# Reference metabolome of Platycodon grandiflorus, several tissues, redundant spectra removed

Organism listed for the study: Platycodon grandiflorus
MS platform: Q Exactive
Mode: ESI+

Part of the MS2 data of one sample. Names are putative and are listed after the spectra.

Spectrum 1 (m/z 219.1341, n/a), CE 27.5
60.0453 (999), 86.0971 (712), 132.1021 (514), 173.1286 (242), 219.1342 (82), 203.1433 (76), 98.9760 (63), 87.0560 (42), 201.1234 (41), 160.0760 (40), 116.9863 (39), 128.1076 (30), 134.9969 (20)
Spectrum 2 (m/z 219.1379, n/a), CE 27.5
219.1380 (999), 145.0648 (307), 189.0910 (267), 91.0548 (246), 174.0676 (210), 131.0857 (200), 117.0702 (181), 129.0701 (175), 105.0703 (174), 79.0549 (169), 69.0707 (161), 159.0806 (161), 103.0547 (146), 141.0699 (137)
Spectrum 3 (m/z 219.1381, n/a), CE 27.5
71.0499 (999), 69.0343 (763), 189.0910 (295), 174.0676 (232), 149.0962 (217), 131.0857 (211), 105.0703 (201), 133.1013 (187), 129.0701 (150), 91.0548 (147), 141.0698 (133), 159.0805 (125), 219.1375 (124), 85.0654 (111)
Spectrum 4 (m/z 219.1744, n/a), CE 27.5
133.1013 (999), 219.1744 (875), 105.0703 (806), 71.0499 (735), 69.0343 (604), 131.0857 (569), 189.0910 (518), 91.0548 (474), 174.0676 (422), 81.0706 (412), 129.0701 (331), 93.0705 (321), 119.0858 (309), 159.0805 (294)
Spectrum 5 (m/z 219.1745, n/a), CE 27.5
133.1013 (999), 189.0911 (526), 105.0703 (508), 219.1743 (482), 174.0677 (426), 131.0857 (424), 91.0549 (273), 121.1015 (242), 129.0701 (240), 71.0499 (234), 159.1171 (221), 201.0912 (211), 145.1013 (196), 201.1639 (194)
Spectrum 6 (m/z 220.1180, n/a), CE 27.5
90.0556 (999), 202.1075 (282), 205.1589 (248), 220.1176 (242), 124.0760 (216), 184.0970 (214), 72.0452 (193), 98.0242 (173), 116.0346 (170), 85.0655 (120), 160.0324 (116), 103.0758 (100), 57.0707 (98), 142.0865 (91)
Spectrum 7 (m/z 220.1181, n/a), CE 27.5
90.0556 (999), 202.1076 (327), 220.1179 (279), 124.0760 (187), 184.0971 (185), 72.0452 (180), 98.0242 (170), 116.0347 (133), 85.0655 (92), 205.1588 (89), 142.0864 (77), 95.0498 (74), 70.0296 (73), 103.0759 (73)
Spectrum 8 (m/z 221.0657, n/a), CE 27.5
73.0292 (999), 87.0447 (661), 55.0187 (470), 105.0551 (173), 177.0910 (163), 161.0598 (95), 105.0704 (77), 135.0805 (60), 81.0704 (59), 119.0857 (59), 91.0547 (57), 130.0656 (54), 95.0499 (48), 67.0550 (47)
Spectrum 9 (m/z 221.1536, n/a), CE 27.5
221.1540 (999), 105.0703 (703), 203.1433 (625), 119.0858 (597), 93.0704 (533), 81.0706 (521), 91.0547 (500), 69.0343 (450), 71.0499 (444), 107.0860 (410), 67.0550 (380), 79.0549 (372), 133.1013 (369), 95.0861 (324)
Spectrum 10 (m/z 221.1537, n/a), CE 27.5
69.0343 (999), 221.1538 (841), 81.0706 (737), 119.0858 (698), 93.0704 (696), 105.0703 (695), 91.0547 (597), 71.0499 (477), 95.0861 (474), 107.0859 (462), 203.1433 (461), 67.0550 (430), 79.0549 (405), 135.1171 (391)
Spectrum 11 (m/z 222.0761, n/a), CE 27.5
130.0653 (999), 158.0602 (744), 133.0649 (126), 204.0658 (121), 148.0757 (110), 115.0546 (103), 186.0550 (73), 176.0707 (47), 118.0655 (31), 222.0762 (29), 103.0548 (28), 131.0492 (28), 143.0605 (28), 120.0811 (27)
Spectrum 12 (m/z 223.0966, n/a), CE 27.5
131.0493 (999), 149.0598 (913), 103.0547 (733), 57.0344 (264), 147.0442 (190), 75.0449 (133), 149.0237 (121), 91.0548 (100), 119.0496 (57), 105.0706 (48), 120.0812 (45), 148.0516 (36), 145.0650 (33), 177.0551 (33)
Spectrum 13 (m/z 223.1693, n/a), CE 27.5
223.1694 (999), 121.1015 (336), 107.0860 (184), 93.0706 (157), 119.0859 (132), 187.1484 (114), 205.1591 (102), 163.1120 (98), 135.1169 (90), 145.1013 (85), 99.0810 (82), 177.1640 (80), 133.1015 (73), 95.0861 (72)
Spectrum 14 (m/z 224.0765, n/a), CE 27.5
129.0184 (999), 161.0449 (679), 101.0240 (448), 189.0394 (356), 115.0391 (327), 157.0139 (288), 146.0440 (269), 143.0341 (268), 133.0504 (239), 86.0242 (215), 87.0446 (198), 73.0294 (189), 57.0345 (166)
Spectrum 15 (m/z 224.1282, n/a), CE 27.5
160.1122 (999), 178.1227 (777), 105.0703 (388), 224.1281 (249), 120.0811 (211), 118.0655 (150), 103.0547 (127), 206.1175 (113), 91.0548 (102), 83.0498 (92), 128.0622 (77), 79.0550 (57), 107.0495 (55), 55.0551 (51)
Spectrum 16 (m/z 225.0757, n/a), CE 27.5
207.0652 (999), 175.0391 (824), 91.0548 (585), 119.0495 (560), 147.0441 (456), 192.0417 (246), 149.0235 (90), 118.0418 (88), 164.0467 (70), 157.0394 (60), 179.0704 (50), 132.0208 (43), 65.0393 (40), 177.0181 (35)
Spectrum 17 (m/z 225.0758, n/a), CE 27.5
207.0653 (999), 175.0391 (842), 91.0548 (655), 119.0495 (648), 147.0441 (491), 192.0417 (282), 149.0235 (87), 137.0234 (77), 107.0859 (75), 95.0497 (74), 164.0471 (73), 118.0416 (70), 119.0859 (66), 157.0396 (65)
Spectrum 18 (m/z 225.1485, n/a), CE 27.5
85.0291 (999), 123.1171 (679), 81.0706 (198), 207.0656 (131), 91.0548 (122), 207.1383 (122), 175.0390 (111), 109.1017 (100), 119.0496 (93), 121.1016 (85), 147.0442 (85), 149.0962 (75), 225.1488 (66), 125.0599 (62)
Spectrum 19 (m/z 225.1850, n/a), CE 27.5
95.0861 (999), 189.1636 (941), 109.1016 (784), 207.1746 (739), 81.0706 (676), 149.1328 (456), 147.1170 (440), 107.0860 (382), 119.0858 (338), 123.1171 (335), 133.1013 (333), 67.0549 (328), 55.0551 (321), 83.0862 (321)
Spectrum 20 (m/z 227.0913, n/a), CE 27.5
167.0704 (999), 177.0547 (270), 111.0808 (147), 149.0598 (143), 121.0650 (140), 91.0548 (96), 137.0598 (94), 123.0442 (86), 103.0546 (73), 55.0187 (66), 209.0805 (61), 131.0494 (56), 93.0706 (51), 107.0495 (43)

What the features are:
1 (219.1341): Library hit: Serylleucine; C9H18N2O4; [M+H]+; CC(C)CC(NC(=O)C(N)CO)C(=O)O. Stereochemistry is not determined.
2 (219.1379): The ion is C14H19O2+. (p = 0.93)
3 (219.1381): The ion is C14H19O2+. (p = 0.99).
Chance of each structure for C14H18O2 [M+H]+: 8-tricyclo[5.2.1.02,6]dec-4-enyl 2-methylprop-2-enoate, C=C(C)C(=O)OC1CC2CC1C1C=CCC21 16% | not listed 84%
4 (219.1744): The ion is C15H23O+.
5 (219.1745): The ion is C15H23O+.
6 (220.1180): Putatively pantothenic acid (C9H17NO5, [M+H]+): CC(C)(CO)C(O)C(=O)NCCC(=O)O
7 (220.1181): Level 2: pantothenic acid | C9H17NO5 | [M+H]+ | OCC(C)(C)C(O)C(=O)NCCC(=O)O
8 (221.0657): C8H13O7+; most likely C8H12O7 as [M+H]+. No structure assigned.
9 (221.1536): The ion is C14H21O2+.
10 (221.1537): The ion is C14H21O2+. (p = 1.00)
11 (222.0761): C11H12NO4+; most likely C11H11NO4 as [M+H]+. No structure assigned.
12 (223.0966): The ion is C12H15O4+.
13 (223.1693): The ion is C14H23O2+. (p = 1.00)
14 (224.0765): The ion is C7H14NO7+.
15 (224.1282): The ion is C12H18NO3+. (p = 1.00)
16 (225.0757): [M+H]+, C11H12O5, COc1cc(C=CC(=O)O)cc(OC)c1O, Sinapic acid [level 2]
17 (225.0758): Level 3: C11H12O5 | [M+H]+ | Sinapic acid or isomer | c1(OC)cc(C=CC(=O)O)cc(OC)c1O
18 (225.1485): The ion is C13H21O3+. (p = 0.99)
19 (225.1850): The ion is C14H25O2+. (p = 1.00)
20 (227.0913): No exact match. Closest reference: chlamydospordiol, COc1cc(=O)oc(C(C)C(C)O)c1CO ([M+H]+ 229.1071), shifted by -2.0157 (-H2). (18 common, 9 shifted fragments) That gives C11H14O5 ([M+H]+). The link is tentative.
